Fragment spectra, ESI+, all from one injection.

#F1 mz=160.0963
70.0657 (5, C4H8N+), 80.0499 (3), 81.0568 (7), 82.0647 (4, C5H8N+), 94.0650 (18, C6H8N+), 96.0807 (79, C6H10N+), 97.0853 (5), 98.9757 (6), 100.0742 (4, C5H10NO+), 114.0907 (100, C6H12NO+), 115.0938 (4), 142.0859 (5, C7H12NO2+), 158.1174 (4), 160.0953 (12, C7H14NO3+ (precursor))
Assignment: Ion formula C7H14NO3+; adduct and structure open. Class: Carboxylic acids and derivatives. Confidence 1.00. RT 18 s.

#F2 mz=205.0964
115.0534 (16, C9H7+), 117.0581 (11), 118.0647 (98, C8H8N+ from *c1c[nH]c2ccccc12), 119.0673 (5), 130.0643 (18, C9H8N+ indolylmethyl (quinolinium)), 132.0798 (29, C9H10N+ from *Cc1c[nH]c2ccccc12), 142.0653 (24, C10H8N+), 143.0726 (48, C10H9N+•), 144.0795 (52, C10H10N+), 146.0591 (100, C9H8NO+), 147.0658 (8), 159.0906 (15, C10H11N2+ tryptophan immonium), 170.0591 (16, C11H8NO+), 188.0699 (18, C11H10NO2+)
Assignment: Tryptophan, C11H12N2O2, [M+H]+, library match (level 2). SMILES NC(Cc1c[nH]c2ccccc12)C(=O)O. Compound class: Indoles and derivatives. RT 55 s.

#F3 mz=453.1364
85.0306 (3), 123.0427 (29, C7H7O2+), 124.0483 (4), 139.0380 (100, C7H7O3+), 140.0447 (5), 147.0420 (14), 153.0574 (3), 163.0397 (7), 165.0544 (12, C9H9O3+), 207.0646 (12, C11H11O4+), 208.0697 (3), 273.0800 (4, C8H17O10+), 274.0840 (3), 291.0818 (15)
Assignment: Ion C21H25O11+, likely [M+H]+ of C21H24O11; structure open. Class: Flavonoids. Confidence 0.99. RT 80 s.
Structure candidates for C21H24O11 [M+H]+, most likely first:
- 0.50 Catechin 7-O-glucopyranoside, OCC1OC(Oc2cc(O)c3c(c2)OC(c2ccc(O)c(O)c2)C(O)C3)C(O)C(O)C1O
- 0.17 Catechin-5-O-glucoside, OCC1OC(Oc2cc(O)cc3c2CC(O)C(c2ccc(O)c(O)c2)O3)C(O)C(O)C1O
- 0.07 Catechin 4'-O-glucopyranoside, OCC1OC(Oc2ccc(C3Oc4cc(O)cc(O)c4CC3O)cc2O)C(O)C(O)C1O
- 0.05 Catechin 3'-glucoside, OCC1OC(Oc2cc(C3Oc4cc(O)cc(O)c4CC3O)ccc2O)C(O)C(O)C1O
- 0.21 something else

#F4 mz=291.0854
119.0490 (6, C8H7O+), 123.0436 (57, C7H7O2+), 124.0465 (3), 139.0381 (100, C7H7O3+), 140.0415 (7), 143.0490 (5, C10H7O+), 147.0431 (29, C9H7O2+), 153.0525 (2), 161.0590 (17, C10H9O2+), 165.0540 (8, C9H9O3+), 177.0536 (3, C10H9O3+), 179.0687 (8, C10H11O3+), 189.0531 (4, C11H9O3+), 207.0640 (12, C11H11O4+)
Assignment: C15H14O6, seen as [M+H]+. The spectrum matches epicatechin, Oc1cc(O)c2c(c1)OC(c1ccc(O)c(O)c1)C(O)C2 (MSI level 2). The spectrum does not separate it from 3`,4,4`,5,7-Pentahydroxyflavan (Oc1cc(O)c2c(c1)OC(c1ccc(O)c(O)c1)CC2O). Class: Flavonoids. RT 184 s.

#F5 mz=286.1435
107.0489 (100, C7H7O+ hydroxybenzyl), 131.0489 (8, C9H7O+), 137.0607 (11), 143.0482 (33, C10H7O+), 160.0518 (12, C10H8O2+•), 175.0767 (24), 181.1008 (10, C14H13+), 191.0859 (8, C15H11+), 194.0733 (8), 209.0966 (24, C15H13O+), 210.0968 (10), 237.0903 (27, C16H13O2+), 254.0918 (17, C16H14O3+•), 269.1165 (32, C17H17O3+)
Assignment: Level 2: Coclaurine | C17H19NO3 | [M+H]+ | COc1cc2c(cc1O)C(Cc1ccc(O)cc1)NCC2. Class: Organoheterocyclic compounds / Isoquinolines and derivatives. RT 186 s.

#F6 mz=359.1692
107.0855 (20, C8H11+), 133.0995 (16), 135.1159 (25, C10H15+), 151.1107 (4), 161.0942 (12), 179.1069 (65, C11H15O2+), 180.1126 (10), 191.0747 (4), 197.1170 (100, C11H17O3+), 198.1209 (6)
Assignment: Ion C17H27O8+, likely [M+H]+ of C17H26O8; structure open. Confidence 0.99. RT 190 s.
Structure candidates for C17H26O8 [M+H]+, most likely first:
- 0.49 CC1(C)CC(OC2OC(CO)C(O)C(O)C2O)CC2(C)OC(=O)C=C12
- 0.51 something else

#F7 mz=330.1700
137.0589 (61, C8H9O2+ from *Cc1ccc(OC)c(O)c1), 143.0485 (23, C10H7O+), 151.0731 (9), 175.0739 (22, C11H11O2+), 177.0789 (10), 192.1008 (100, C11H14NO2+ from *C1c2cc(O)c(OC)cc2CCN1C), 193.1043 (10), 207.0765 (4), 235.0739 (6, C16H11O2+), 239.1074 (5), 267.1002 (10, C17H15O3+), 284.1058 (4), 299.1253 (9, C18H19O4+), 330.1709 (12, C19H24NO4+ (precursor))
Assignment: [M+H]+, C19H23NO4, COc1ccc(CC2c3cc(O)c(OC)cc3CCN2C)cc1O, Reticuline [level 2]. (Isoquinolines and derivatives). RT 208 s.

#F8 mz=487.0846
185.0403 (21, C6H10NaO5+), 303.0503 (32, C15H11O7+), 304.0525 (6), 324.0234 (39, C15H9NaO7+•), 325.0313 (42, C15H10NaO7+), 326.0298 (6), 359.0074 (8), 377.0169 (28), 378.0178 (9), 395.0290 (41), 396.0317 (9), 487.0843 (100, C21H20NaO12+ (precursor))
Assignment: Hyperoside, O=c1c(OC2OC(CO)C(O)C(O)C2O)c(-c2ccc(O)c(O)c2)oc2cc(O)cc(O)c12 or a close isomer (C21H20O12, [M+Na]+). Class: Flavonoids. Confidence 0.95. RT 228 s.
Structure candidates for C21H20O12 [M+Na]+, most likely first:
- 0.41 Hyperoside, O=c1c(OC2OC(CO)C(O)C(O)C2O)c(-c2ccc(O)c(O)c2)oc2cc(O)cc(O)c12
- 0.04 Spiraeoside, O=c1c(O)c(-c2ccc(OC3OC(CO)C(O)C(O)C3O)c(O)c2)oc2cc(O)cc(O)c12
- 0.55 something else

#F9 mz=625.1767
85.0287 (2, C4H5O2+), 317.0652 (100, C16H13O7+), 318.0685 (17), 319.0708 (3), 540.0061 (3), 622.0291 (24), 623.0320 (6)
Assignment: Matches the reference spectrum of isorhamnetin-3-O-rutinoside. Formula C28H32O16, ion [M+H]+, structure COc1cc(-c2oc3cc(O)cc(O)c3c(=O)c2OC2OC(COC3OC(C)C(O)C(O)C3O)C(O)C(O)C2O)ccc1O. Could also be Isorhamnetin 3-O-neohesperidoside (COc1cc(-c2oc3cc(O)cc(O)c3c(=O)c2OC2OC(CO)C(O)C(O)C2OC2OC(C)C(O)C(O)C2O)ccc1O). Belongs to Phenylpropanoids and polyketides / Flavonoids. RT 239 s.

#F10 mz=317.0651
153.0138 (14), 217.0523 (3), 228.0385 (4), 229.0480 (11, C13H9O4+), 245.0446 (6, C13H9O5+), 246.0507 (7, C13H10O5+•), 257.0472 (7), 258.0472 (3), 273.0397 (10, C14H9O6+), 274.0455 (11, C14H10O6+•), 285.0406 (14), 302.0427 (65, C15H10O7+•), 303.0443 (7), 317.0647 (100, C16H13O7+ (precursor))
Assignment: Ion formula C16H13O7+; adduct and structure open. Class: Flavonoids. May be an in-source fragment. Confidence 1.00. RT 239 s.

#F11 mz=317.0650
153.0172 (21, C7H5O4+), 217.0499 (4, C12H9O4+), 228.0428 (5), 229.0497 (6, C13H9O4+), 245.0449 (5, C13H9O5+), 246.0527 (6), 257.0427 (10, C14H9O5+), 273.0385 (7, C14H9O6+), 274.0458 (20, C14H10O6+•), 285.0393 (19, C15H9O6+), 286.0416 (5), 302.0409 (60, C15H10O7+•), 303.0449 (7), 317.0653 (100, C16H13O7+ (precursor))
Assignment: Ion formula C16H13O7+; adduct and structure open. Class: Flavonoids. May be an in-source fragment. Confidence 1.00. RT 241 s.

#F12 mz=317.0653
153.0185 (22, C7H5O4+), 217.0510 (4), 228.0401 (4), 229.0501 (11, C13H9O4+), 245.0433 (5, C13H9O5+), 246.0498 (5), 257.0418 (10, C14H9O5+), 273.0385 (9, C14H9O6+), 274.0455 (14, C14H10O6+•), 285.0390 (14, C15H9O6+), 286.0389 (5), 302.0420 (63, C15H10O7+•), 303.0506 (6, C15H11O7+), 317.0649 (100, C16H13O7+ (precursor))
Assignment: Ion formula C16H13O7+; adduct and structure open. Class: Flavonoids. May be an in-source fragment. Confidence 1.00. RT 242 s.

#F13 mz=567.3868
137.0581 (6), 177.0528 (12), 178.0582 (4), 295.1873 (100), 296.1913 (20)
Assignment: Unassigned. RT 280 s.

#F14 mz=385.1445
122.0705 (3), 124.0850 (4), 186.0303 (2), 186.0990 (3), 198.1022 (100), 199.1052 (19), 200.1174 (23, C12H14N3+), 201.1215 (3), 204.0426 (17), 214.0971 (78, C12H12N3O+), 215.0988 (9), 262.0607 (4, C15H8N3O2+), 319.1655 (6, C18H19N6+), 385.1424 (11, C18H21N6O2S+ (precursor))
Assignment: Ion C18H21N6O2S+, likely [M+H]+ of C18H20N6O2S; structure open. Class: Benzene and substituted derivatives. Confidence 0.97. RT 298 s.
Structure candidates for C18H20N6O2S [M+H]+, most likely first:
- 0.23 Cc1cc(C)nc(Nc2ccc(S(=O)(=O)Nc3nc(C)cc(C)n3)cc2)n1 (in silico)
- 0.77 something else

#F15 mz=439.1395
91.0536 (2), 111.0455 (4), 119.0488 (13, C8H7O+), 120.0518 (2), 147.0438 (100, C9H7O2+), 148.0470 (13)
Assignment: Ion formula C24H23O8+; adduct and structure open. Class: Cinnamic acids and derivatives. Confidence 0.98. RT 354 s.

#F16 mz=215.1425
105.0695 (63, C8H9+), 117.0697 (40, C9H9+), 119.0849 (40, C9H11+), 129.0686 (39, C10H9+), 131.0844 (100, C10H11+), 143.0848 (63, C11H11+), 145.1004 (100, C11H13+), 155.0850 (62, C12H11+), 157.1003 (41, C12H13+), 159.0799 (33, C11H11O+), 159.1159 (55, C12H15+), 167.0853 (54, C13H11+), 182.1085 (42, C14H14+•), 215.1429 (38, C15H19O+ (precursor))
Assignment: Ion formula C15H19O+; adduct and structure open. Class: Prenol lipids. Confidence 1.00. RT 388 s.

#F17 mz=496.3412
86.0967 (2), 104.1067 (20, C5H14NO+), 124.9991 (5, C2H6O4P+), 184.0725 (100, C5H15NO4P+), 185.0751 (7), 258.1099 (2), 313.2739 (6, C19H37O3+), 478.3297 (7, C24H49NO6P+), 496.3403 (22, C24H51NO7P+ (precursor))
Assignment: lysophosphatidylcholine; LPC 16:0; C24H50NO7P; [M+H]+. RT 420 s.

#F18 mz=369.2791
81.0699 (14, C6H9+), 95.0855 (15, C7H11+), 105.0698 (24, C8H9+), 107.0853 (18, C8H11+), 119.0850 (26, C9H11+), 121.1007 (16, C9H13+), 125.0595 (37, C7H9O2+), 139.0746 (14, C8H11O2+), 145.1004 (15, C11H13+), 159.1159 (28, C12H15+), 161.1317 (100, C12H17+), 163.1471 (45, C12H19+), 205.1219 (19, C13H17O2+), 323.2743 (34)
Assignment: Ion formula C25H37O2+; adduct and structure open. Class: Prenol lipids. Confidence 0.98. RT 540 s.

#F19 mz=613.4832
93.0715 (12), 95.0861 (12, C7H11+), 109.1035 (12), 133.1008 (26, C10H13+), 135.1153 (15, C10H15+), 147.1158 (16, C11H15+), 149.1327 (13, C11H17+), 159.1205 (14), 261.2230 (21), 335.2576 (62, C21H35O3+), 336.2608 (15), 337.2731 (17, C21H37O3+), 595.4691 (16, C39H63O4+), 613.4846 (100, C39H65O5+ (precursor))
Assignment: Ion C39H65O5+, likely [M+H]+ of C39H64O5; structure open. Class: Glycerolipids. Confidence 0.94. RT 549 s.

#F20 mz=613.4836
109.1010 (11, C8H13+), 123.1164 (9, C9H15+), 133.1009 (10, C10H13+), 135.1166 (11, C10H15+), 147.1155 (10, C11H15+), 149.1313 (9, C11H17+), 161.1312 (10, C12H17+), 259.2060 (12, C18H27O+), 261.2204 (20, C18H29O+), 335.2581 (42, C21H35O3+), 336.2609 (10), 337.2719 (12, C21H37O3+), 595.4714 (17, C39H63O4+), 613.4830 (100, C39H65O5+ (precursor))
Assignment: Ion C39H65O5+, likely [M+H]+ of C39H64O5; structure open. Class: Glycerolipids. Confidence 0.95. RT 574 s.

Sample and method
Source given for the study: food metagenome
Mass spectrometer: maXis
Material: fresh laurel
Method: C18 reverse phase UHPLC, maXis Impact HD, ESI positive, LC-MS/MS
Food source: plant
Extract: ethanol-water (19:1)
Data set: GFOP - Food - Italy - Italy plate1
Accession: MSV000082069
